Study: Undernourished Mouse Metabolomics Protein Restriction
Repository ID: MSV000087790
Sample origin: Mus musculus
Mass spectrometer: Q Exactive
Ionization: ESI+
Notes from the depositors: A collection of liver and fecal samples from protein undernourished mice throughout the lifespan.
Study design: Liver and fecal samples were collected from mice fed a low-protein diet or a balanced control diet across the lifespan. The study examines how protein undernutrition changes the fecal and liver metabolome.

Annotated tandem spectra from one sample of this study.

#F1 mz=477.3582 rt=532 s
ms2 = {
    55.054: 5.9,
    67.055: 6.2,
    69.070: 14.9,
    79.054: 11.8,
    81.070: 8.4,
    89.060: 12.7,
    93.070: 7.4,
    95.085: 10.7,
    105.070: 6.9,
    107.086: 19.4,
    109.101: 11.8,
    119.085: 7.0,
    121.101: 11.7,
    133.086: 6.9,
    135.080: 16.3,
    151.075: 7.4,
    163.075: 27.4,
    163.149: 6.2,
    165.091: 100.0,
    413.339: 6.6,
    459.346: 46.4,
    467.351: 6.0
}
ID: Composition C29H49O5+; not identified further. Class: Prenol lipids. Estimated probability 1.00.

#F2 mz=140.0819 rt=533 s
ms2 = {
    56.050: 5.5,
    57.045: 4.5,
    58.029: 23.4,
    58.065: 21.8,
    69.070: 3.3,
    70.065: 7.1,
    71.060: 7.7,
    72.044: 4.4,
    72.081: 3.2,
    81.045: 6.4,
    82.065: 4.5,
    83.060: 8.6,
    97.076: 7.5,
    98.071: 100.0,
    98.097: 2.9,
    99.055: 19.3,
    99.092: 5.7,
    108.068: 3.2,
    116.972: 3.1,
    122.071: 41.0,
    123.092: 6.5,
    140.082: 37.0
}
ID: Ion C6H10N3O+, likely [M+H]+ of C6H9N3O; structure open. Class: Organonitrogen compounds. Estimated probability 0.94.

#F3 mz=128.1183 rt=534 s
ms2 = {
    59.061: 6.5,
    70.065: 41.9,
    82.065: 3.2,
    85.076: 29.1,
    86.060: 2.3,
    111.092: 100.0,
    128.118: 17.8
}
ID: Main product ions: 111.092 C6H11N2+, 70.065 C4H8N+. Ion C6H14N3+, likely [M+H]+ of C6H13N3; structure open. Estimated probability 0.91.
Candidates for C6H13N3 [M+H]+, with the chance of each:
  0.23 2-(2-methyl-4,5-dihydroimidazol-1-yl)ethanamine, CC1=NCCN1CCN
  0.06 (2-methyl-1,4,5,6-tetrahydropyrimidin-6-yl)methanamine, CC1=NCCC(CN)N1
  0.04 2,6-dimethyl-1,4,5,6-tetrahydropyrimidin-4-amine, CC1=NC(N)CC(C)N1
  0.67 none of these

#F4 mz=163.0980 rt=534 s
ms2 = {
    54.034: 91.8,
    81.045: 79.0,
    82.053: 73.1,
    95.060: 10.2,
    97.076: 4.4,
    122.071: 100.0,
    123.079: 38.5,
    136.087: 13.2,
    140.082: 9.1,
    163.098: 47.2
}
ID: Composition C8H11N4+; not identified further. Estimated probability 1.00.

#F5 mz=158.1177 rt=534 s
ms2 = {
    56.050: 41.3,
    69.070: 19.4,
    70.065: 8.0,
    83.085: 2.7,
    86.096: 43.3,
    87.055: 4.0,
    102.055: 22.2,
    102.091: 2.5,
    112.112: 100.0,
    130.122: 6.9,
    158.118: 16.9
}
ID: Fragments: 112.112 C7H14N+, 86.096 C5H12N+. Ion C8H16NO2+, likely [M+H]+ of C8H15NO2; structure open. Class: Carboxylic acids and derivatives. Estimated probability 0.88.
Candidates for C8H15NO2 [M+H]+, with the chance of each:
  0.13 2-(ethenylamino)-4-methylpentanoic acid, C=CNC(CC(C)C)C(=O)O
  0.04 2-methyl-4-(2-methylpropyl)-1,3-oxazolidin-5-one, CC(C)CC1NC(C)OC1=O
  0.83 none of these

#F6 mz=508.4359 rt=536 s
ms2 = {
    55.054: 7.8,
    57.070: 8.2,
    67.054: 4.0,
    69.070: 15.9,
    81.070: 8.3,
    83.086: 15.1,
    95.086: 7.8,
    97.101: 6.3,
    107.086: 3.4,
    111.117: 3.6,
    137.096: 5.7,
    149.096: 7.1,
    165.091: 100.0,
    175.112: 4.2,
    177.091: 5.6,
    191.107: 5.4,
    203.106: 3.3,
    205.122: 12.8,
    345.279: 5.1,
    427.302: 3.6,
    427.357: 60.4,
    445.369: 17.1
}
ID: Assigned ions: 445.369 C29H49O3+, 427.357 C29H47O2+, 165.091 C10H13O2+. Composition C31H58NO4+; not identified further. Class: Prenol lipids. Estimated probability 1.00.

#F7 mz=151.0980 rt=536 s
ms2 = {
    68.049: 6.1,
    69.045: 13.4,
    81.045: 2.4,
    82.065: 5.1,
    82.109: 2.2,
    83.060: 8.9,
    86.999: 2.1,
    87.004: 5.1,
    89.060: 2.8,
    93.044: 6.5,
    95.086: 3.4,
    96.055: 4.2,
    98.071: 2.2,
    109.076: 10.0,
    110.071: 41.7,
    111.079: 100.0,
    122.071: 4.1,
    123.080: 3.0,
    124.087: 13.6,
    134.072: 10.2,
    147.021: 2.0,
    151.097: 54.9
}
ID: Composition C7H11N4+; not identified further. Estimated probability 0.99.

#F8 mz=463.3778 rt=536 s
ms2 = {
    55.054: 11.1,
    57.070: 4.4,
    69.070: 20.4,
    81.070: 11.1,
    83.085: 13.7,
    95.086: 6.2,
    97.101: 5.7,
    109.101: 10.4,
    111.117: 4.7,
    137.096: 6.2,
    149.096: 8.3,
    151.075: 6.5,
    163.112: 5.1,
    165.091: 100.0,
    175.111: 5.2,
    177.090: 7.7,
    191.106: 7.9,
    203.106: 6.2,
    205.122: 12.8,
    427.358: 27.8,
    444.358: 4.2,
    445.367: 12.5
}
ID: Fragment formulas: 445.367 C29H49O3+, 427.358 C29H47O2+, 205.122 C13H17O2+, 165.091 C10H13O2+, 83.085 C6H11+, 69.070 C5H9+. Composition C29H51O4+; not identified further. Class: Prenol lipids. Estimated probability 1.00.

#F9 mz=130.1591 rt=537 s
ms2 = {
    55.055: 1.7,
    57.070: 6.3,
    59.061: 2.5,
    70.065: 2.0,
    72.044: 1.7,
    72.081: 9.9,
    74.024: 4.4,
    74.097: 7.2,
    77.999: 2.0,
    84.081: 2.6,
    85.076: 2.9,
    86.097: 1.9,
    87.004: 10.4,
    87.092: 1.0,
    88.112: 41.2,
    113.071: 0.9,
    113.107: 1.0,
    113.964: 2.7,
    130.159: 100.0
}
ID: Main product ions: 88.112 C5H14N+, 72.081 C4H10N+. Composition C8H20N+; not identified further. Class: Organonitrogen compounds. Estimated probability 1.00.

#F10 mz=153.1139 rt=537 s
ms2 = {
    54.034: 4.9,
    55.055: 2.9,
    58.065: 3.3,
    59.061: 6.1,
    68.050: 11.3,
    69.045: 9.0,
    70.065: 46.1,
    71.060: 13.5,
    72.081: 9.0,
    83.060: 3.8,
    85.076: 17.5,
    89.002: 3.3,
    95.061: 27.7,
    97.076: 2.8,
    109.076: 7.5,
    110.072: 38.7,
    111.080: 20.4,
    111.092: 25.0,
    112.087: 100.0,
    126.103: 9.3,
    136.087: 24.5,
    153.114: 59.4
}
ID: Composition C7H13N4+; not identified further. Estimated probability 0.99.

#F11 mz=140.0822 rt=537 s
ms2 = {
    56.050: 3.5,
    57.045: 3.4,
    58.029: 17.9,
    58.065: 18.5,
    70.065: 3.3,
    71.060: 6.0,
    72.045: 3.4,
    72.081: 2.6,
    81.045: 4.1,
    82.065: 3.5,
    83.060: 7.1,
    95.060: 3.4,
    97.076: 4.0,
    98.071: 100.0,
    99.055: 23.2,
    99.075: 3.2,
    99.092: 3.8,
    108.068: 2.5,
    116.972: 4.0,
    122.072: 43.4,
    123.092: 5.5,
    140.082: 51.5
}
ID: Assigned ions: 122.072 C6H8N3+, 99.055 C4H7N2O+, 98.071 C4H8N3+. Ion C6H10N3O+, likely [M+H]+ of C6H9N3O; structure open. Class: Organonitrogen compounds. Estimated probability 0.94.

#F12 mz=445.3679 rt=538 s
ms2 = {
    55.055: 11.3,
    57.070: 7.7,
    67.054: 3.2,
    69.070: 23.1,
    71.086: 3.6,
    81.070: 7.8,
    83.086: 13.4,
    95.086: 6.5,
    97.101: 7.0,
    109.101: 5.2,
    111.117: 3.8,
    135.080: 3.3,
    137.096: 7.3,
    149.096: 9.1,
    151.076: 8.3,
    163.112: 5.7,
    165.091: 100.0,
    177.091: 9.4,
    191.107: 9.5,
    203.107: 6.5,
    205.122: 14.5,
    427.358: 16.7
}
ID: Fragment formulas: 165.091 C10H13O2+, 69.070 C5H9+. Composition C29H49O3+; not identified further. Class: Prenol lipids. Estimated probability 1.00.

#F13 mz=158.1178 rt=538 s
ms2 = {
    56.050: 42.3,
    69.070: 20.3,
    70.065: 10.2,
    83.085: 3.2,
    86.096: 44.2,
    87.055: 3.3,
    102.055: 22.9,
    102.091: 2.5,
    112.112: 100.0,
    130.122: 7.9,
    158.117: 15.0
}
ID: Assigned ions: 112.112 C7H14N+, 102.055 C4H8NO2+, 86.096 C5H12N+, 56.050 C3H6N+. Ion C8H16NO2+, likely [M+H]+ of C8H15NO2; structure open. Class: Carboxylic acids and derivatives. Estimated probability 0.88.
Candidates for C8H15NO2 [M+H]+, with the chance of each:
  0.13 2-(ethenylamino)-4-methylpentanoic acid, C=CNC(CC(C)C)C(=O)O
  0.04 2-methyl-4-(2-methylpropyl)-1,3-oxazolidin-5-one, CC(C)CC1NC(C)OC1=O
  0.83 none of these

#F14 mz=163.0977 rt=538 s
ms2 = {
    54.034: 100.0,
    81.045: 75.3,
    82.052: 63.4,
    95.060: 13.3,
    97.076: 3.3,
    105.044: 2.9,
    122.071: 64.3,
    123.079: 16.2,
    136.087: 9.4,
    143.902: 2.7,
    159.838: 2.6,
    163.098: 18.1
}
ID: Composition C8H11N4+; not identified further. Estimated probability 1.00.

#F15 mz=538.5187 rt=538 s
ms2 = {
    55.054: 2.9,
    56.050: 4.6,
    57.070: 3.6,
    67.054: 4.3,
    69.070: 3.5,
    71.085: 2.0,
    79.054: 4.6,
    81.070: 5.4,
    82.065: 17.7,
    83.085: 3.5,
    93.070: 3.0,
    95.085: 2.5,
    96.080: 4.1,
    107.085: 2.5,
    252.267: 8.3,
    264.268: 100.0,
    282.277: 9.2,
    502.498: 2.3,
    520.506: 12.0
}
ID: Assigned ions: 264.268 C18H34N+, 82.065 C5H8N+, 81.070 C6H9+, 79.054 C6H7+. Cer 18:1;O2/16:0, C34H67NO3, [M+H]+; ceramide by its class-specific fragments.

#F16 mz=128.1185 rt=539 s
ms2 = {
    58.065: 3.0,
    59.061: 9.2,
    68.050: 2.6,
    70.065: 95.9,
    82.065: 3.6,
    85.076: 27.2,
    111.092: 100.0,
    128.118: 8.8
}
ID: Ion C6H14N3+, likely [M+H]+ of C6H13N3; structure open. Estimated probability 0.91.
Candidates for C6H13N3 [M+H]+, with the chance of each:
  0.23 2-(2-methyl-4,5-dihydroimidazol-1-yl)ethanamine, CC1=NCCN1CCN
  0.06 (2-methyl-1,4,5,6-tetrahydropyrimidin-6-yl)methanamine, CC1=NCCC(CN)N1
  0.04 2,6-dimethyl-1,4,5,6-tetrahydropyrimidin-4-amine, CC1=NC(N)CC(C)N1
  0.67 none of these

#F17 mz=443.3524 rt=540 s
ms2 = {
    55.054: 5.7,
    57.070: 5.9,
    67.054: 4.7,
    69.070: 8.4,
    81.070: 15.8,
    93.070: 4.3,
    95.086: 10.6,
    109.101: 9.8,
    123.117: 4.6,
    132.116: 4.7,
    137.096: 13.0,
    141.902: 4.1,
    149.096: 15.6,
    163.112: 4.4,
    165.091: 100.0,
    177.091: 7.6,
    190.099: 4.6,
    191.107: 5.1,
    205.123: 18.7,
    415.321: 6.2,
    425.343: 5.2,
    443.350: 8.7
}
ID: Fragments: 205.123 C13H17O2+, 165.091 C10H13O2+. Composition C29H47O3+; not identified further. Class: Prenol lipids. Estimated probability 1.00.

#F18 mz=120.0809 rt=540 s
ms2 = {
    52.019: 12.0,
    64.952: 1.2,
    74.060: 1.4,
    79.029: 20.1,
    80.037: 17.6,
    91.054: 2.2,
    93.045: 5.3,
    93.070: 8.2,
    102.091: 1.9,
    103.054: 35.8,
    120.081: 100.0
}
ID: Fragment formulas: 103.054 C8H7+, 93.070 C7H9+, 91.054 C7H7+, 52.019 C3H2N+. Composition C8H10N+; not identified further. Estimated probability 1.00.

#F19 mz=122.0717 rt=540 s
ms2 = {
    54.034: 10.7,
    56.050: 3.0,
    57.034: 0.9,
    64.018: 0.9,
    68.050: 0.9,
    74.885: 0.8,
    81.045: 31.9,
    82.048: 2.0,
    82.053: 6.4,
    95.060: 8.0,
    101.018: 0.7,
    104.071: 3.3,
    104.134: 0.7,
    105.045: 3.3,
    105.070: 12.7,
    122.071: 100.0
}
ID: Peaks explained: 81.045 C4H5N2+, 54.034 C3H4N+. Composition C6H8N3+; not identified further. Estimated probability 1.00.

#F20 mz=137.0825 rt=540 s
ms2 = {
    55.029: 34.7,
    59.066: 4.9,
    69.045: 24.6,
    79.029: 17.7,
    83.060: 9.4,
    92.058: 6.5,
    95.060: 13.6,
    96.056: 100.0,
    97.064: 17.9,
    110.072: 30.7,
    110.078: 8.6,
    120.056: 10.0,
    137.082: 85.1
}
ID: Composition C6H9N4+; not identified further. Estimated probability 1.00.

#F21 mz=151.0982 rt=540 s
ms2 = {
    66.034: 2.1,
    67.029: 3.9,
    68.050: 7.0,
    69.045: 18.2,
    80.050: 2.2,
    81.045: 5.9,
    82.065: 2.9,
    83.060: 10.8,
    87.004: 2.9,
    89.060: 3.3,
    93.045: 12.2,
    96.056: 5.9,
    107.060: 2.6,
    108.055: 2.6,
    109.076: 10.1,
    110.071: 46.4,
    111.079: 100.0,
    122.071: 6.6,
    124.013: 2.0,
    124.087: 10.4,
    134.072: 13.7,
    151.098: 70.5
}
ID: Composition C7H11N4+; not identified further. Estimated probability 1.00.

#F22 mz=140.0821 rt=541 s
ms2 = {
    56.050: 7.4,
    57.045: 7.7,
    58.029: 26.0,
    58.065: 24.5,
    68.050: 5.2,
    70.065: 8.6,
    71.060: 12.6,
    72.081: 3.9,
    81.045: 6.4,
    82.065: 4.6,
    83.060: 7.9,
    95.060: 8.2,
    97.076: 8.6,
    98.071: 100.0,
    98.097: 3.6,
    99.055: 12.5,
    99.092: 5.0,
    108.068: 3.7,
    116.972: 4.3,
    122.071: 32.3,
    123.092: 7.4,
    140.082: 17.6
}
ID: Composition C6H10N3O+; not identified further. Class: Organonitrogen compounds. Estimated probability 0.99.

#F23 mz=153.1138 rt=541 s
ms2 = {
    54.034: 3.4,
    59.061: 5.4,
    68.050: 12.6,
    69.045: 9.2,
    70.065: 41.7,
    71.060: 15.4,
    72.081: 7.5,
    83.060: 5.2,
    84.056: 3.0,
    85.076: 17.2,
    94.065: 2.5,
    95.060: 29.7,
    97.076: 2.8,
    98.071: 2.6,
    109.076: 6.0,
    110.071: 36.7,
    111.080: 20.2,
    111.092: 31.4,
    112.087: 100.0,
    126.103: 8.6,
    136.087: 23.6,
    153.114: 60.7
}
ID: Composition C7H13N4+; not identified further. Estimated probability 0.99.

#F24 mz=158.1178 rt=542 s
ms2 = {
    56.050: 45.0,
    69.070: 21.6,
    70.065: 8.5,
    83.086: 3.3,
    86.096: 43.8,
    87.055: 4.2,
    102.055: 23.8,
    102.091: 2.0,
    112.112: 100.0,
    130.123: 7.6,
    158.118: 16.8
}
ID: Ion C8H16NO2+, likely [M+H]+ of C8H15NO2; structure open. Class: Carboxylic acids and derivatives. Estimated probability 0.87.
Candidates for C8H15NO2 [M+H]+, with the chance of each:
  0.13 2-(ethenylamino)-4-methylpentanoic acid, C=CNC(CC(C)C)C(=O)O
  0.04 2-methyl-4-(2-methylpropyl)-1,3-oxazolidin-5-one, CC(C)CC1NC(C)OC1=O
  0.83 none of these

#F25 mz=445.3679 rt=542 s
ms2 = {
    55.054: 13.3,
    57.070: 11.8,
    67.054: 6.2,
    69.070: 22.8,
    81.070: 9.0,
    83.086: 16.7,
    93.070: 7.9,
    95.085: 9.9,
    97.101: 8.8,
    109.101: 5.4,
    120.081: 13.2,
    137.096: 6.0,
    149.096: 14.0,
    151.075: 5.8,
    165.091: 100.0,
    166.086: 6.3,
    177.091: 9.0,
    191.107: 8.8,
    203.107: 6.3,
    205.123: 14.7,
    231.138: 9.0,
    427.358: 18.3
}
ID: Formula only (level 4): ion C29H49O3+; adduct uncertain.
